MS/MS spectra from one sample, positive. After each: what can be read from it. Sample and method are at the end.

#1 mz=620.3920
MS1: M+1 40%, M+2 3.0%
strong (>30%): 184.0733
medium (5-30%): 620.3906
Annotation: Composition C31H59NO9P+; not identified further. Retention 200 s. Collision energy 30.
Peak assignments: 184.0733 = C5H15NO4P+; 620.3906 = precursor

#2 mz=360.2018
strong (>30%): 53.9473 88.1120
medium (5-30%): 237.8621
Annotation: Composition C17H30NO7+; not identified further. Another ion of the same compound would help confirm this. Retention 202 s. Collision energy 30.
Peak assignments: 88.1120 = C5H14N+

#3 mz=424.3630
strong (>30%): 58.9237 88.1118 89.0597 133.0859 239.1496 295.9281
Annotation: Composition C22H50NO6+; not identified further. Class: Organooxygen compounds. Retention 203 s. Collision energy 30.

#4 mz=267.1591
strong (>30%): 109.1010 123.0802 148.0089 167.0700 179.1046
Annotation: Composition C15H23O4+; not identified further. Retention 203 s. Collision energy 30.
Peak assignments: 109.1010 = C8H13+; 123.0802 = C8H11O+; 167.0700 = C9H11O3+

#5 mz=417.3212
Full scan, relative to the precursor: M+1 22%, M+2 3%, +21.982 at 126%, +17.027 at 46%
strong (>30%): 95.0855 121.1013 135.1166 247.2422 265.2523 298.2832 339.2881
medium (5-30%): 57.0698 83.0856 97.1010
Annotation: C23H45O6+; most likely C23H44O6 as [M+H]+. No structure assigned. Retention 206 s. Collision energy 30.
Peak assignments: 57.0698 = C4H9+; 83.0856 = C6H11+; 95.0855 = C7H11+; 97.1010 = C7H13+; 121.1013 = C9H13+; 135.1166 = C10H15+; 265.2523 = C18H33O+; 339.2881 = C21H39O3+

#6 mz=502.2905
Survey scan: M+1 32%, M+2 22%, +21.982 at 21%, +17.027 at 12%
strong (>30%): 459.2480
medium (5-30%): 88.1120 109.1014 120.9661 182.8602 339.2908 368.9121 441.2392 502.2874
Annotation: C23H46NNaO7P+; most likely C23H46NO7P as [M+Na]+. No structure assigned. Class: Glycerophospholipids. Retention 207 s. Collision energy 30.
Peak assignments: 88.1120 = C5H14N+; 109.1014 = C8H13+; 459.2480 = C21H41NaO7P+; 502.2874 = precursor

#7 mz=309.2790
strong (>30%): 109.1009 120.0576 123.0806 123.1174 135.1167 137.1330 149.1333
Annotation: Composition C20H37O2+; not identified further. Retention 207 s. Collision energy 30.
Peak assignments: 109.1009 = C8H13+; 123.0806 = C8H11O+; 123.1174 = C9H15+; 135.1167 = C10H15+; 137.1330 = C10H17+

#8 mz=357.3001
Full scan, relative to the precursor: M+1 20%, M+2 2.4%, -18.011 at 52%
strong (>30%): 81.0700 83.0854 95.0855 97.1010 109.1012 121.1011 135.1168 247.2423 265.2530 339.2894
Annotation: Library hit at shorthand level: MG 18:1 | C21H40O4 | [M+H]+. Compound class: monoacylglycerol. Retention 208 s. Collision energy 30.
Peak assignments: 81.0700 = C6H9+; 83.0854 = C6H11+; 95.0855 = C7H11+; 97.1010 = C7H13+; 109.1012 = C8H13+; 121.1011 = C9H13+; 135.1168 = C10H15+; 247.2423 = C18H31+; 265.2530 = C18H33O+; 339.2894 = C21H39O3+

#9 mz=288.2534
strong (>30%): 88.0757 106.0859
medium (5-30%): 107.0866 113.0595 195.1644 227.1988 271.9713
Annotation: [M+H]+ of C16H33NO3: Lauryl diethanolamide, CCCCCCCCCCCC(=O)N(CCO)CCO, or an isomer much like it. Class: Fatty Acyls. Retention 209 s. Collision energy 30.
Peak assignments: 88.0757 = C4H10NO+; 106.0859 = C4H12NO2+; 113.0595 = C6H9O2+
Ranked candidates for C16H33NO3 [M+H]+: 0.16 Lauryl diethanolamide, CCCCCCCCCCCC(=O)N(CCO)CCO; 0.84 none of these

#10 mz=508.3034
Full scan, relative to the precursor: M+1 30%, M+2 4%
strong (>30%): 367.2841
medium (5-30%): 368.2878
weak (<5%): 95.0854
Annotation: Composition C24H47NO8P+; not identified further. Retention 209 s. Collision energy 30.
Peak assignments: 367.2841 = C22H39O4+

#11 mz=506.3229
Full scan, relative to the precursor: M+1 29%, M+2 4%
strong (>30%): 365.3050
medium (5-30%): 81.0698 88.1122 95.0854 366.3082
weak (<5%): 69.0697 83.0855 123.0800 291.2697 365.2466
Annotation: Level 3: LPE 20:2 | C25H48NO7P | [M+H]+. Retention 210 s. Collision energy 30.
Peak assignments: 69.0697 = C5H9+; 81.0698 = C6H9+; 83.0855 = C6H11+; 88.1122 = C5H14N+; 95.0854 = C7H11+; 123.0800 = C8H11O+; 365.3050 = C23H41O3+

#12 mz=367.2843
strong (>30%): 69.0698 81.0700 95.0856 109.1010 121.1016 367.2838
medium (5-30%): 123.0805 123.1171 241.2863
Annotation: Composition C22H39O4+; not identified further. Retention 211 s. Collision energy 30.
Peak assignments: 69.0698 = C5H9+; 81.0700 = C6H9+; 95.0856 = C7H11+; 109.1010 = C8H13+; 121.1016 = C9H13+; 123.0805 = C8H11O+; 123.1171 = C9H15+; 367.2838 = precursor
Ranked candidates for C22H38O4 [M+H]+: 0.29 Plakortide N, CCC=CC(CC)CC(=CC1(CC)CC(CC)C(CC(=O)O)OO1)CC; 0.07 plakortide H, CCC=CC(CC)CC(C)=CC1(CC)CC(CC)C(CC(=O)OC)OO1; 0.03 CCCC1OC(=O)C(C)=CC(C)C(C)C(C)CCC(=O)C(C)C(O)C1C; 0.61 none of these

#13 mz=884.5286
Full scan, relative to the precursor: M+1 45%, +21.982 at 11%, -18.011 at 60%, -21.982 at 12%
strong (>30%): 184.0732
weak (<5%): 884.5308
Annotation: Not annotated. Retention 212 s. Collision energy 30.

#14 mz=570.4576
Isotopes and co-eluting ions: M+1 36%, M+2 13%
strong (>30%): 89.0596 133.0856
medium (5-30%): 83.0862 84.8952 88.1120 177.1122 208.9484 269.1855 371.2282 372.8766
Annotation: C29H64NO9+; most likely C29H60O9 as [M+NH4]+. No structure assigned. Class: Organooxygen compounds. Retention 214 s. Collision energy 30.
Peak assignments: 83.0862 = C6H11+; 89.0596 = C4H9O2+; 133.0856 = C6H13O3+; 177.1122 = C8H17O4+
Ranked candidates for C29H60O9 [M+NH4]+: 0.26 CCCCCCCCCCCC(C)OCCOCCOCCOCCOCCOCCOCCOCCO; 0.14 CCCCCCCCCCCCCOCCOCCOCCOCCOCCOCCOCCOCCO; 0.04 CCCCCCCCCCC(CC)OCCOCCOCCOCCOCCOCCOCCOCCO (in silico); 0.03 CCCCCCC(CCCCCC)OCCOCCOCCOCCOCCOCCOCCOCCO (in silico); 0.53 none of these

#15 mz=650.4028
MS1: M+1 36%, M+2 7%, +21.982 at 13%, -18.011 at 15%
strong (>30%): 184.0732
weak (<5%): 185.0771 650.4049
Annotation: Composition C32H61NO10P+; not identified further. Class: Glycerophospholipids. Retention 216 s. Collision energy 30.
Peak assignments: 184.0732 = C5H15NO4P+; 650.4049 = precursor

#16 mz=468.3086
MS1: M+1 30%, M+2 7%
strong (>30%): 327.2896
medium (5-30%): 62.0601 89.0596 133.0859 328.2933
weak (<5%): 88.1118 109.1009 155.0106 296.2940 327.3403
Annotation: Level 3: LPE 17:0 | C22H46NO7P | [M+H]+. Retention 216 s. Collision energy 30.
Peak assignments: 62.0601 = C2H8NO+; 88.1118 = C5H14N+; 89.0596 = C4H9O2+; 109.1009 = C8H13+; 133.0859 = C6H13O3+; 327.2896 = C20H39O3+

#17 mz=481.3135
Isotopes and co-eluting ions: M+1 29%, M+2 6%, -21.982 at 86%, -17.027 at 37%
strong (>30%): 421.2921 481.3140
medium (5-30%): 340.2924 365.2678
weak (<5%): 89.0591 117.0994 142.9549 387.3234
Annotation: C25H46NaO7+; most likely C25H46O7 as [M+Na]+. No structure assigned. Retention 221 s. Collision energy 30.
Peak assignments: 365.2678 = C22H37O4+; 421.2921 = C23H42NaO5+; 481.3140 = precursor

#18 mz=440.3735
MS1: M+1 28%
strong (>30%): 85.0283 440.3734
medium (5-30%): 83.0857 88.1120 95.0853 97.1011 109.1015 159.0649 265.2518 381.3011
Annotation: acylcarnitine; CAR 19:1; C26H49NO4; [M+H]+. Retention 222 s. Collision energy 30.
Peak assignments: 83.0857 = C6H11+; 85.0283 = C4H5O2+; 88.1120 = C5H14N+; 95.0853 = C7H11+; 97.1011 = C7H13+; 109.1015 = C8H13+; 159.0649 = C7H11O4+; 265.2518 = C18H33O+; 440.3734 = precursor

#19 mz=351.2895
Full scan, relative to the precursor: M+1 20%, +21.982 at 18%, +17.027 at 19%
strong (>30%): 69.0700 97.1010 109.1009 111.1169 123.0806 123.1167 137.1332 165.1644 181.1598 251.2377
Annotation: Composition C22H39O3+; not identified further. Retention 222 s. Collision energy 30.
Peak assignments: 69.0700 = C5H9+; 97.1010 = C7H13+; 109.1009 = C8H13+; 111.1169 = C8H15+; 123.0806 = C8H11O+; 123.1167 = C9H15+; 137.1332 = C10H17+; 165.1644 = C12H21+

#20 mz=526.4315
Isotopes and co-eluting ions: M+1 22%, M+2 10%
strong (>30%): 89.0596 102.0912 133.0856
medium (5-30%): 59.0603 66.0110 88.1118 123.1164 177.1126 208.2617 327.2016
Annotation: Composition C27H60NO8+; not identified further. Class: Organooxygen compounds. Retention 222 s. Collision energy 30.
Peak assignments: 123.1164 = C9H15+; 327.2016 = C14H31O8+

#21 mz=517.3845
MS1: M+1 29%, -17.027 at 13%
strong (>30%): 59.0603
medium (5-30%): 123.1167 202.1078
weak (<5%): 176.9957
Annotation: Composition C27H53N2O7+; not identified further. Another ion of the same compound would help confirm this. Retention 223 s. Collision energy 30.
Peak assignments: 59.0603 = C2H7N2+; 123.1167 = C9H15+; 202.1078 = C9H16NO4+

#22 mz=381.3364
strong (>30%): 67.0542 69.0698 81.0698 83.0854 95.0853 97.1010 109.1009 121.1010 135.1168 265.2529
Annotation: Composition C24H45O3+; not identified further. Retention 224 s. Collision energy 30.
Peak assignments: 67.0542 = C5H7+; 69.0698 = C5H9+; 81.0698 = C6H9+; 83.0854 = C6H11+; 95.0853 = C7H11+; 97.1010 = C7H13+; 109.1009 = C8H13+; 121.1010 = C9H13+; 135.1168 = C10H15+; 265.2529 = C18H33O+

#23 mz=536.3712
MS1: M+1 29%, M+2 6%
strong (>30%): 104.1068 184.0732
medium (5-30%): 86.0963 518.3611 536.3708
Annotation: Level 3: LPC 19:1 | C27H54NO7P | [M+H]+. Retention 225 s. Collision energy 30.
Peak assignments: 86.0963 = C5H12N+; 104.1068 = C5H14NO+; 184.0732 = C5H15NO4P+; 518.3611 = C27H53NO6P+; 536.3708 = precursor

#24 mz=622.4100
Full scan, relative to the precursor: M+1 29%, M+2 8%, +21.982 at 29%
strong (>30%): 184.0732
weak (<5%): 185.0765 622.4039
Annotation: C31H61NO9P+; most likely C31H61NO9P as [M]+. No structure assigned. Class: Glycerophospholipids. Retention 225 s. Collision energy 30.
Peak assignments: 184.0732 = C5H15NO4P+; 622.4039 = precursor

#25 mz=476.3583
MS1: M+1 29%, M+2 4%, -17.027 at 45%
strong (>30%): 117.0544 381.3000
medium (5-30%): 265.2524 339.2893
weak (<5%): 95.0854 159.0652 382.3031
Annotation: C25H50NO7+; most likely C25H46O7 as [M+NH4]+. No structure assigned. Retention 226 s. Collision energy 30.
Peak assignments: 117.0544 = C5H9O3+; 265.2524 = C18H33O+; 339.2893 = C21H39O3+; 381.3000 = C23H41O4+
Ranked candidates for C25H46O7 [M+NH4]+: 0.09 CCCCCCCCCCCCCCCC(CC(=O)OC(CO)COC(C)=O)OC(C)=O; 0.91 none of these

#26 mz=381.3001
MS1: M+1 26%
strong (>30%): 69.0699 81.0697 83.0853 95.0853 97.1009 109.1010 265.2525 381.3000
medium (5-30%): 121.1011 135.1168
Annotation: Composition C23H41O4+; not identified further. Class: Glycerolipids. May be an in-source fragment of scan 25. Retention 226 s. Collision energy 30.
Peak assignments: 69.0699 = C5H9+; 81.0697 = C6H9+; 83.0853 = C6H11+; 95.0853 = C7H11+; 97.1009 = C7H13+; 109.1010 = C8H13+; 121.1011 = C9H13+; 135.1168 = C10H15+; 265.2525 = C18H33O+; 381.3000 = precursor

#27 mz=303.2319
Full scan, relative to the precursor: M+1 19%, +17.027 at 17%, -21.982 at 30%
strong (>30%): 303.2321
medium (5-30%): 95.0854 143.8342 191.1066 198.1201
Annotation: Composition C20H31O2+; not identified further. Retention 227 s. Collision energy 30.
Peak assignments: 95.0854 = C7H11+; 191.1066 = C12H15O2+; 303.2321 = precursor

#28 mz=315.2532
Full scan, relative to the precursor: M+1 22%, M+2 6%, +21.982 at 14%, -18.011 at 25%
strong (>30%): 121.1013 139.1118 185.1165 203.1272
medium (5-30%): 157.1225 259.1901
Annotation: [M+H]+ of Dibutyl sebacate (C18H34O4); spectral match. C(CCCCC(=O)OCCCC)CCCC(=O)OCCCC. Compound class: Lipids and lipid-like molecules / Fatty Acyls. Retention 227 s. Collision energy 30.
Peak assignments: 121.1013 = C9H13+; 139.1118 = C9H15O+; 157.1225 = C9H17O2+ (piece *CCCCC(=O)OCCCC); 185.1165 = C10H17O3+; 203.1272 = C10H19O4+; 259.1901 = C14H27O4+ (piece *OC(=O)CCCCCCCCC(=O)OCCCC)

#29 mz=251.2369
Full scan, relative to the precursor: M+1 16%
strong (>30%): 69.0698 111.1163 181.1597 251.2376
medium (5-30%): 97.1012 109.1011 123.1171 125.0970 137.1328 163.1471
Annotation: Composition C17H31O+; not identified further. Retention 228 s. Collision energy 30.
Peak assignments: 69.0698 = C5H9+; 97.1012 = C7H13+; 109.1011 = C8H13+; 111.1163 = C8H15+; 123.1171 = C9H15+; 137.1328 = C10H17+; 163.1471 = C12H19+; 251.2376 = precursor

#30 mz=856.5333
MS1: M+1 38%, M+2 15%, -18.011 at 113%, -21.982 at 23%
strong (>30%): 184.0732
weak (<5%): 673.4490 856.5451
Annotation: Unknown. Retention 234 s. Collision energy 30.

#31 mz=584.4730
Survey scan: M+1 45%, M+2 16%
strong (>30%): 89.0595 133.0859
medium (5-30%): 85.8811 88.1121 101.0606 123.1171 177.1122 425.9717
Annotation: Composition C30H66NO9+; not identified further. Retention 236 s. Collision energy 30.
Peak assignments: 89.0595 = C4H9O2+; 123.1171 = C9H15+; 133.0859 = C6H13O3+; 177.1122 = C8H17O4+

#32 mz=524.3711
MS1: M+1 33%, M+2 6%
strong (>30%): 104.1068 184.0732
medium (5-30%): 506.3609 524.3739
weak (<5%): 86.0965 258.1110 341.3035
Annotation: lysophosphatidylcholine; LPC 18:0; C26H54NO7P; [M+H]+. Retention 239 s. Collision energy 30.
Peak assignments: 86.0965 = C5H12N+; 104.1068 = C5H14NO+; 184.0732 = C5H15NO4P+; 341.3035 = C21H41O3+; 506.3609 = C26H53NO6P+; 524.3739 = precursor

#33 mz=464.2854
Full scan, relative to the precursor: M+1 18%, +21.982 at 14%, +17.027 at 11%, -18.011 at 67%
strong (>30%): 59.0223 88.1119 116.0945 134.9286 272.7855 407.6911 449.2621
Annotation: Not annotated. Retention 239 s. Collision energy 30.

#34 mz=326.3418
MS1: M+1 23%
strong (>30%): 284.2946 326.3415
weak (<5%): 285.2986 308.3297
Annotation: C21H44NO+; most likely C21H43NO as [M+H]+. No structure assigned. Retention 241 s. Collision energy 30.
Peak assignments: 284.2946 = C18H38NO+; 326.3415 = precursor
Ranked candidates for C21H43NO [M+H]+: 0.22 N-propan-2-yloctadecanamide, CCCCCCCCCCCCCCCCCC(=O)NC(C)C; 0.78 none of these

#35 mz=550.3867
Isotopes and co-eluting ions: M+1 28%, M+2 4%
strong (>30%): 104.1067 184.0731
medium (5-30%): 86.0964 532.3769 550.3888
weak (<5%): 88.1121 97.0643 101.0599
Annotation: [M+H]+ of LPC 20:1, C28H56NO7P (rule-based lipid annotation). Retention 243 s. Collision energy 30.
Peak assignments: 86.0964 = C5H12N+; 104.1067 = C5H14NO+; 184.0731 = C5H15NO4P+; 532.3769 = C28H55NO6P+; 550.3888 = precursor

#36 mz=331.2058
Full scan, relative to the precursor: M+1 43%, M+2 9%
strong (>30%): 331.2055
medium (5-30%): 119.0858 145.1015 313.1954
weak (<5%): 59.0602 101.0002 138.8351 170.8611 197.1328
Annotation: C24H27O+; most likely C24H26O as [M+H]+. No structure assigned. Retention 244 s. Collision energy 30.
Peak assignments: 119.0858 = C9H11+; 145.1015 = C11H13+; 197.1328 = C15H17+; 313.1954 = C24H25+; 331.2055 = precursor
Ranked candidates for C24H26O [M+H]+: 0.28 2,6-bis[(3,4-dimethylphenyl)methylidene]cyclohexan-1-one, Cc1ccc(C=C2CCCC(=Cc3ccc(C)c(C)c3)C2=O)cc1C; 0.07 2,6-bis[(2,4-dimethylphenyl)methylidene]cyclohexan-1-one, Cc1ccc(C=C2CCCC(=Cc3ccc(C)cc3C)C2=O)c(C)c1; 0.05 Cc1cc(C)cc(C=C2CCCC(=Cc3cc(C)cc(C)c3)C2=O)c1 (in silico); 0.04 2,6-bis[(2,5-dimethylphenyl)methylidene]cyclohexan-1-one, Cc1ccc(C)c(C=C2CCCC(=Cc3cc(C)ccc3C)C2=O)c1; 0.56 none of these

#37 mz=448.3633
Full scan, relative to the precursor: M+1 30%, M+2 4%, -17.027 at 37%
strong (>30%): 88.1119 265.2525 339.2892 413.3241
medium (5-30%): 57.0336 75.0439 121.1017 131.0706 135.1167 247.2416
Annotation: Composition C24H50NO6+; not identified further. Class: Glycerolipids. Retention 245 s. Collision energy 30.
Peak assignments: 57.0336 = C3H5O+; 75.0439 = C3H7O2+; 121.1017 = C9H13+; 131.0706 = C6H11O3+; 135.1167 = C10H15+; 339.2892 = C21H39O3+

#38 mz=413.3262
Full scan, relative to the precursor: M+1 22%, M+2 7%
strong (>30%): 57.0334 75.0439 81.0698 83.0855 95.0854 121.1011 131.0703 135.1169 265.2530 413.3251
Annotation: Composition C24H45O5+; not identified further. Retention 245 s. Collision energy 30.
Peak assignments: 57.0334 = C3H5O+; 75.0439 = C3H7O2+; 81.0698 = C6H9+; 83.0855 = C6H11+; 95.0854 = C7H11+; 121.1011 = C9H13+; 131.0703 = C6H11O3+; 135.1169 = C10H15+; 265.2530 = C18H33O+; 413.3251 = precursor

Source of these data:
Source: Caenorhabditis elegans
MS platform: Thermo Orbitrap ID-X Tribrid
Study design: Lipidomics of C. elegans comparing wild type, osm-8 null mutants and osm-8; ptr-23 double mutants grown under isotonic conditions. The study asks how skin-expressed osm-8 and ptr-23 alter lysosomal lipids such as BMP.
Method: positive mode lipidomics, C18
Time: day 1 adult
Genotype: osm-8(dr170) mutant
Medium: NGM plates with OP50, 51 mM NaCl
Material: whole worms (day 1 adults)
Title: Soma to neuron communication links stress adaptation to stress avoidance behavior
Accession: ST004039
